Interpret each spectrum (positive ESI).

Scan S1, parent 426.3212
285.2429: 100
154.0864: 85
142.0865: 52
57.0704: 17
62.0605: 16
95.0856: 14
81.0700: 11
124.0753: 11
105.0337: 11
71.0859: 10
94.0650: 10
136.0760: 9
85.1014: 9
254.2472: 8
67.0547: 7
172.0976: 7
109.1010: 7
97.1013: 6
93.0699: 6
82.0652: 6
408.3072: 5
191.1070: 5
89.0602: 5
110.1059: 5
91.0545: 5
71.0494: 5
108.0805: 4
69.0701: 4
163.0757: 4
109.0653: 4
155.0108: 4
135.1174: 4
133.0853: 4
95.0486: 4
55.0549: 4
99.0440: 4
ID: Best ion formula, uncertain: C24H44NO5+. (p = 0.69). Eluted at 4.9 min.
Peaks:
- 55.0549: C4H7+
- 57.0704: C4H9+
- 62.0605: C2H8NO+
- 67.0547: C5H7+
- 69.0701: C5H9+
- 71.0494: C4H7O+
- 71.0859: C5H11+
- 81.0700: C6H9+
- 82.0652: C5H8N+
- 85.1014: C6H13+
- 91.0545: C7H7+
- 93.0699: C7H9+
- 94.0650: C6H8N+
- 95.0486: C6H7O+
- 95.0856: C7H11+
- 97.1013: C7H13+
- 105.0337: C7H5O+
- 108.0805: C7H10N+
- 109.0653: C7H9O+
- 109.1010: C8H13+
- 124.0753: C7H10NO+
- 135.1174: C10H15+
- 136.0760: C8H10NO+
- 142.0865: C7H12NO2+
- 154.0864: C8H12NO2+
- 163.0757: C10H11O2+
- 172.0976: C8H14NO3+
- 191.1070: C12H15O2+
- 254.2472: C16H32NO+
- 285.2429: C17H33O3+

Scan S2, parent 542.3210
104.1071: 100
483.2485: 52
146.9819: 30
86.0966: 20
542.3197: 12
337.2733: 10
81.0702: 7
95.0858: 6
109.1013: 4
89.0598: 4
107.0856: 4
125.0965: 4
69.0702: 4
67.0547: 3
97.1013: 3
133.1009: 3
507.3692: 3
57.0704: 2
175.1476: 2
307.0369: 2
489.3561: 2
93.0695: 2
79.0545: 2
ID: C26H50NNaO7P+; most likely C26H50NO7P as [M+Na]+. No structure assigned. (p = 0.96). Eluted at 5.2 min.
Peaks:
- 81.0702: C6H9+
- 86.0966: C5H12N+
- 95.0858: C7H11+
- 104.1071: C5H14NO+
- 109.1013: C8H13+
- 146.9819: C2H5NaO4P+
- 337.2733: C21H37O3+
- 483.2485: C23H41NaO7P+ (loss of C3H9N)
- 542.3197: C26H50NNaO7P+ (precursor)

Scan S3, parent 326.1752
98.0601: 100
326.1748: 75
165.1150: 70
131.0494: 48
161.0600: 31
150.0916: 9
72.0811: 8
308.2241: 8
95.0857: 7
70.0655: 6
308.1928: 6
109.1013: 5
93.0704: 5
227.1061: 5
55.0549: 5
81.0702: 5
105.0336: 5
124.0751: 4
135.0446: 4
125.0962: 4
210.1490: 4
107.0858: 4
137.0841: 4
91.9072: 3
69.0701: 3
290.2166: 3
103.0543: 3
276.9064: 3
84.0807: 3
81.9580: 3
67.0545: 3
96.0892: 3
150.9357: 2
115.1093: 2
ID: The ion is C20H24NO3+. (p = 1.00). Eluted at 5.0 min.
Peaks:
- 55.0549: C4H7+
- 70.0655: C4H8N+
- 72.0811: C4H10N+
- 81.0702: C6H9+
- 93.0704: C7H9+
- 95.0857: C7H11+
- 98.0601: C5H8NO+
- 105.0336: C7H5O+
- 109.1013: C8H13+
- 124.0751: C7H10NO+
- 131.0494: C9H7O+
- 135.0446: C8H7O2+
- 150.0916: C9H12NO+
- 161.0600: C10H9O2+
- 165.1150: C10H15NO+•
- 227.1061: C15H15O2+ (loss of C5H9NO)
- 326.1748: C20H24NO3+ (precursor)

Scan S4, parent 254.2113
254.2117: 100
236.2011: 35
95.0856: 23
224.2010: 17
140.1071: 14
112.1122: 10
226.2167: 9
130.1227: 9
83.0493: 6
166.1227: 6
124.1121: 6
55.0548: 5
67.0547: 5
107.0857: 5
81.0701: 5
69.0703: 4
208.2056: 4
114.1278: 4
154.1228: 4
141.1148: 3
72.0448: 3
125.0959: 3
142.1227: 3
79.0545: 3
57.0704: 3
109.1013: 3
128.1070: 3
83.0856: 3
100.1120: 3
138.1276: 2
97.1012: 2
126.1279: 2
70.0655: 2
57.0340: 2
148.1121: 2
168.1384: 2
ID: The ion is C15H28NO2+. (p = 0.93). Eluted at 5.4 min.
Peaks:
- 55.0548: C4H7+
- 57.0340: C3H5O+
- 57.0704: C4H9+
- 67.0547: C5H7+
- 69.0703: C5H9+
- 70.0655: C4H8N+
- 72.0448: C3H6NO+
- 79.0545: C6H7+
- 81.0701: C6H9+
- 83.0493: C5H7O+
- 83.0856: C6H11+
- 95.0856: C7H11+
- 97.1012: C7H13+
- 100.1120: C6H14N+
- 107.0857: C8H11+
- 109.1013: C8H13+
- 112.1122: C7H14N+
- 114.1278: C7H16N+
- 124.1121: C8H14N+
- 125.0959: C8H13O+
- 126.1279: C8H16N+
- 128.1070: C7H14NO+
- 130.1227: C7H16NO+
- 138.1276: C9H16N+
- 140.1071: C8H14NO+
- 142.1227: C8H16NO+
- 154.1228: C9H16NO+
- 166.1227: C10H16NO+ (loss of C5H12O)
- 168.1384: C10H18NO+ (loss of C5H10O)
- 208.2056: C14H26N+ (loss of CH2O2)
- 224.2010: C14H26NO+ (loss of CH2O)
- 226.2167: C14H28NO+ (loss of CO)
- 236.2011: C15H26NO+ (loss of H2O)
- 254.2117: C15H28NO2+ (precursor)

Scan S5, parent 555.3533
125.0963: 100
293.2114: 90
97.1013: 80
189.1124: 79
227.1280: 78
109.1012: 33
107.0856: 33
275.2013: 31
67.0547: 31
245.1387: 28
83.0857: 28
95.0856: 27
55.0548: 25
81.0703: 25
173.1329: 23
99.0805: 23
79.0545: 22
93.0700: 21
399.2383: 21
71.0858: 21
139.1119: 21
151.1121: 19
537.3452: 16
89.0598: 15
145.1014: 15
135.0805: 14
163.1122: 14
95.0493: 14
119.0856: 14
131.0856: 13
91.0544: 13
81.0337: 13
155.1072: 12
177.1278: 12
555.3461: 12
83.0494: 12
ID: Best ion formula, uncertain: C30H51O9+. (p = 0.78). Eluted at 4.6 min.
Peaks:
- 55.0548: C4H7+
- 67.0547: C5H7+
- 71.0858: C5H11+
- 79.0545: C6H7+
- 81.0337: C5H5O+
- 81.0703: C6H9+
- 83.0494: C5H7O+
- 83.0857: C6H11+
- 89.0598: C4H9O2+
- 91.0544: C7H7+
- 93.0700: C7H9+
- 95.0493: C6H7O+
- 95.0856: C7H11+
- 97.1013: C7H13+
- 99.0805: C6H11O+
- 107.0856: C8H11+
- 109.1012: C8H13+
- 119.0856: C9H11+
- 125.0963: C8H13O+
- 131.0856: C10H11+
- 135.0805: C9H11O+
- 139.1119: C9H15O+
- 145.1014: C11H13+
- 151.1121: C10H15O+
- 155.1072: C9H15O2+
- 163.1122: C11H15O+
- 173.1329: C13H17+
- 177.1278: C12H17O+
- 189.1124: C9H17O4+
- 227.1280: C12H19O4+
- 245.1387: C12H21O5+
- 275.2013: C18H27O2+
- 293.2114: C18H29O3+
- 399.2383: C21H35O7+

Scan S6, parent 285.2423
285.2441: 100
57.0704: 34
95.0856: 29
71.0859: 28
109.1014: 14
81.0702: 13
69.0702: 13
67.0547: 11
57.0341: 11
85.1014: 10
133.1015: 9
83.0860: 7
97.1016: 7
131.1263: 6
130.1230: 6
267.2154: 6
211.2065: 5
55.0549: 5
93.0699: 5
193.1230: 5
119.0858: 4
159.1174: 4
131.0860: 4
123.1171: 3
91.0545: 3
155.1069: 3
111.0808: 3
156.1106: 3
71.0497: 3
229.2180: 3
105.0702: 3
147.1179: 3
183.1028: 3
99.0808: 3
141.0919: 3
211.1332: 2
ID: The ion is C17H33O3+. (p = 1.00). Eluted at 4.8 min.
Peaks:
- 55.0549: C4H7+
- 57.0341: C3H5O+
- 57.0704: C4H9+
- 67.0547: C5H7+
- 69.0702: C5H9+
- 71.0497: C4H7O+
- 71.0859: C5H11+
- 81.0702: C6H9+
- 83.0860: C6H11+
- 85.1014: C6H13+
- 91.0545: C7H7+
- 93.0699: C7H9+
- 95.0856: C7H11+
- 97.1016: C7H13+
- 99.0808: C6H11O+
- 105.0702: C8H9+
- 109.1014: C8H13+
- 111.0808: C7H11O+
- 119.0858: C9H11+
- 123.1171: C9H15+
- 131.0860: C10H11+
- 133.1015: C10H13+
- 141.0919: C8H13O2+
- 147.1179: C11H15+
- 155.1069: C9H15O2+
- 211.2065: C14H27O+ (loss of C3H6O2)
- 285.2441: C17H33O3+ (precursor)

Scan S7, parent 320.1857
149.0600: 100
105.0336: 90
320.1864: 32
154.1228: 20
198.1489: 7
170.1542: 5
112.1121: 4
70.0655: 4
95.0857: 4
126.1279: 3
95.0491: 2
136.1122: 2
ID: The ion is C18H26NO4+. (p = 1.00). Eluted at 4.8 min.
Peaks:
- 105.0336: C7H5O+
- 112.1121: C7H14N+
- 149.0600: C9H9O2+
- 154.1228: C9H16NO+
- 170.1542: C10H20NO+
- 198.1489: C11H20NO2+
- 320.1864: C18H26NO4+ (precursor)

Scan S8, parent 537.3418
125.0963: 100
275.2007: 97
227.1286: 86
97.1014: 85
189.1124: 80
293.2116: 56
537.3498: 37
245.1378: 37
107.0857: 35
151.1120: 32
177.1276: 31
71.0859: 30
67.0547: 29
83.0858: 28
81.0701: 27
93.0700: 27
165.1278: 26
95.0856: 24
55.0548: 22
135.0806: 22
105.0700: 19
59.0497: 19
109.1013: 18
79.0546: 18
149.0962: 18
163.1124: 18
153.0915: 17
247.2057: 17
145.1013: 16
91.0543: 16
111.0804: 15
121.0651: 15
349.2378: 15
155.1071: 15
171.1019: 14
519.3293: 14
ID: Best ion formula, uncertain: C30H49O8+. Another ion of the same compound would help confirm this. (p = 0.59) Co-elutes with S5, which gives this ion as a fragment: possibly formed in the source. Eluted at 4.6 min.
Peaks:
- 55.0548: C4H7+
- 59.0497: C3H7O+
- 67.0547: C5H7+
- 71.0859: C5H11+
- 79.0546: C6H7+
- 81.0701: C6H9+
- 83.0858: C6H11+
- 91.0543: C7H7+
- 93.0700: C7H9+
- 95.0856: C7H11+
- 97.1014: C7H13+
- 105.0700: C8H9+
- 107.0857: C8H11+
- 109.1013: C8H13+
- 111.0804: C7H11O+
- 121.0651: C8H9O+
- 125.0963: C8H13O+
- 135.0806: C9H11O+
- 145.1013: C11H13+
- 149.0962: C10H13O+
- 151.1120: C10H15O+
- 153.0915: C9H13O2+
- 155.1071: C9H15O2+
- 163.1124: C11H15O+
- 165.1278: C11H17O+
- 171.1019: C9H15O3+
- 177.1276: C12H17O+
- 189.1124: C9H17O4+
- 227.1286: C12H19O4+
- 245.1378: C12H21O5+
- 247.2057: C17H27O+
- 275.2007: C18H27O2+
- 293.2116: C18H29O3+
- 349.2378: C21H33O4+

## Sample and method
Species: Homo sapiens
Acquired on: Q Exactive
Time: day 13
Clinical group: Staphylococcus aureus device infection
Method: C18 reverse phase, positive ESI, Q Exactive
Material: saliva swab
Extract: methanol-water (4:1)
Treatment: bacteriophage therapy with antibiotics
Title: Bacteriophage
MassIVE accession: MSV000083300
